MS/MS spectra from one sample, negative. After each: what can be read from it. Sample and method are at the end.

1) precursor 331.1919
strong (>30%): 331.1919 [C20H27O4- precursor]
medium (5-30%): 59.0138 [C2H3O2-] 200.8500 249.1495 [C15H21O3-]
weak (<5%): 55.9762 69.0344 [C4H5O-] 84.9182 205.8080
Annotation: Ion formula C20H27O4-; adduct and structure open. Collision energy 27.5.
Possible structures for C20H28O4 [M-H]- (probability): PGB3 (LMFA03010141), CCC=CCC(O)C=CC1=C(CC=CCCCC(=O)O)C(=O)CC1 14%; something else 86%

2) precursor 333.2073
strong (>30%): 69.0345 [C4H5O-] 333.2076 [C20H29O4- precursor]
medium (5-30%): 289.2175 [C19H29O2-]
Annotation: Ion C20H29O4-, likely [M-H]- of C20H30O4; structure open. Likely class: Prenol lipids. Collision energy 27.5.

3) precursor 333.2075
strong (>30%): 235.1338 [C14H19O3-] 315.1976 [C20H27O3-]
medium (5-30%): 59.0139 [C2H3O2-] 97.0294 [C5H5O2-] 97.0656 [C6H9O-] 137.0966 [C9H13O-] 157.9066 200.7818 271.2093 333.2101 [C20H29O4- precursor]
Annotation: Ion C20H29O4-, likely [M-H]- of C20H30O4; structure open. Collision energy 27.5.

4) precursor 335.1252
strong (>30%): 102.0560 [C4H8NO2-] 128.0353 [C5H6NO3-] 146.0458 [C5H8NO4-] 335.1252 [C16H19N2O6- precursor]
medium (5-30%): 58.0298 [C2H4NO-] 84.0454 [C4H6NO-] 146.0616 [C9H8NO-] 206.0822 [C11H12NO3-] 317.1136 [C16H17N2O5-]
weak (<5%): 59.0138 [C2H3O2-] 71.0138 100.0763 164.0716 [C9H10NO2-] 232.0968
Annotation: Ion C16H19N2O6-, likely [M-H]- of C16H20N2O6; structure open. Collision energy 27.5.
Possible structures for C16H20N2O6 [M-H]- (probability): CC(=O)NC(Cc1ccccc1)C(=O)NC(CCC(=O)O)C(=O)O 25%; CC(=O)NC(CC(=O)NC(CCC(=O)O)C(=O)O)c1ccccc1 (in silico) 18%; something else 57%

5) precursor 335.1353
strong (>30%): 59.0138 [C2H3O2-] 71.0138 [C3H3O2-] 89.0244 [C3H5O3-] 335.1353 [C14H23O9- precursor]
medium (5-30%): 85.0294 [C4H5O2-] 101.0244 [C4H5O3-] 113.0245 [C5H5O3-] 119.0349 [C4H7O4-] 155.0714 [C8H11O3-]
weak (<5%): 72.9931 83.0140 95.0140 [C5H3O2-]
Annotation: Ion C14H23O9-, likely [M-H]- of C14H24O9; structure open. Collision energy 27.5.

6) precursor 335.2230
strong (>30%): 111.0818 [C7H11O-] 223.1339 [C13H19O3-] 335.2231 [C20H31O4- precursor]
medium (5-30%): 59.0139 [C2H3O2-] 111.8697 237.1503 [C14H21O3-] 251.0839 289.2169 [C19H29O2-] 298.2017 317.2124 [C20H29O3-] 331.3714
weak (<5%): 238.0544
Annotation: Ion formula C20H31O4-; adduct and structure open. Collision energy 27.5.

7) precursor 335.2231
strong (>30%): 317.2126 [C20H29O3-] 335.2232 [C20H31O4- precursor]
medium (5-30%): 59.0139 [C2H3O2-] 273.2229 [C19H29O-]
weak (<5%): 71.0140 97.0660 113.0974 [C7H13O-] 115.0764 [C6H11O2-] 165.1292 [C11H17O-] 191.1445 [C13H19O-] 207.1396 [C13H19O2-] 237.1500 [C14H21O3-] 307.2267 317.2472
Annotation: Ion formula C20H31O4-; adduct and structure open. Likely class: Fatty Acyls. Collision energy 27.5.

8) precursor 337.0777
strong (>30%): 337.0781 [C12H17O11- precursor]
medium (5-30%): 85.0295 [C4H5O2-] 99.0085 [C4H3O3-] 113.0246 [C5H5O3-] 113.9958 [C4H2O4-•] 115.0038 [C4H3O4-] 157.0147 [C6H5O5-] 174.0169 [C6H6O6-•] 277.0564 [C10H13O9-]
weak (<5%): 59.0139 [C2H3O2-] 68.9983 [C3HO2-] 71.0139 [C3H3O2-] 127.0036 [C5H3O4-] 129.0196 [C5H5O4-]
Annotation: Putatively ascorbyl glucoside (C12H18O11, [M-H]-): O=C1OC(C(O)CO)C(O)=C1OC1OC(CO)C(O)C(O)C1O Stereochemistry is not determined. Collision energy 27.5.

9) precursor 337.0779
strong (>30%): 337.0782 [C12H17O11- precursor]
medium (5-30%): 59.0138 [C2H3O2-] 85.0296 [C4H5O2-] 101.0246 [C4H5O3-] 113.9960 [C4H2O4-•] 115.0039 [C4H3O4-] 157.0144 [C6H5O5-] 162.8937 174.0170 [C6H6O6-•] 277.0566 [C10H13O9-]
weak (<5%): 71.0137 [C3H3O2-] 99.0087 [C4H3O3-] 113.0246 [C5H5O3-] 145.0143
Annotation: [M-H]- of C12H18O11. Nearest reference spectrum ascorbyl glucoside, O=C1OC(C(O)CO)C(O)=C1OC1OC(CO)C(O)C(O)C1O; the fit is partial, so an isomer is as likely. Collision energy 27.5.

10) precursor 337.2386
strong (>30%): 319.2284 [C20H31O3-] 337.2391 [C20H33O4- precursor]
medium (5-30%): 59.0138 [C2H3O2-] 165.1287 [C11H17O-] 275.2379 [C19H31O-]
weak (<5%): 71.0138 [C3H3O2-] 83.0503 127.1136 131.9487 139.1128 141.0925 168.1153 247.2064 255.2349
Annotation: Ion C20H33O4-, likely [M-H]- of C20H34O4; structure open. Collision energy 27.5.

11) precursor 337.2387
strong (>30%): 337.2390 [C20H33O4- precursor]
medium (5-30%): 59.0139 [C2H3O2-] 221.1552 [C14H21O2-] 319.2286 [C20H31O3-]
weak (<5%): 115.0768 [C6H11O2-] 127.0774 135.0046 193.1593 [C13H21O-] 209.1551 [C13H21O2-] 237.1516 239.0495 291.1986 293.2511 331.8317
Annotation: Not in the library, but it fragments like FA 20:3;O offset by +15.9949 = +O. That gives C20H34O4 ([M-H]-). The link is tentative. Collision energy 27.5.

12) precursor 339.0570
strong (>30%): 57.0345 [C3H5O-] 71.0138 [C3H3O2-] 99.0451 [C5H7O2-] 115.0037 [C4H3O4-] 129.0195 [C5H5O4-] 133.0143 [C4H5O5-] 161.0456 [C6H9O5-]
medium (5-30%): 59.0138 [C2H3O2-] 85.0295 [C4H5O2-] 101.0244 [C4H5O3-] 112.9881 [C4HO4-] 133.0508 [C5H9O4-] 147.0300 [C5H7O5-] 195.0510 [C6H11O7-]
Annotation: Ion formula probably C11H15O12-. Collision energy 27.5.

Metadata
Study organism: Cycas revoluta
Instrument: Q Exactive
Dataset: Reference metabolome of Cycas revoluta, several tissues, redundant spectra removed
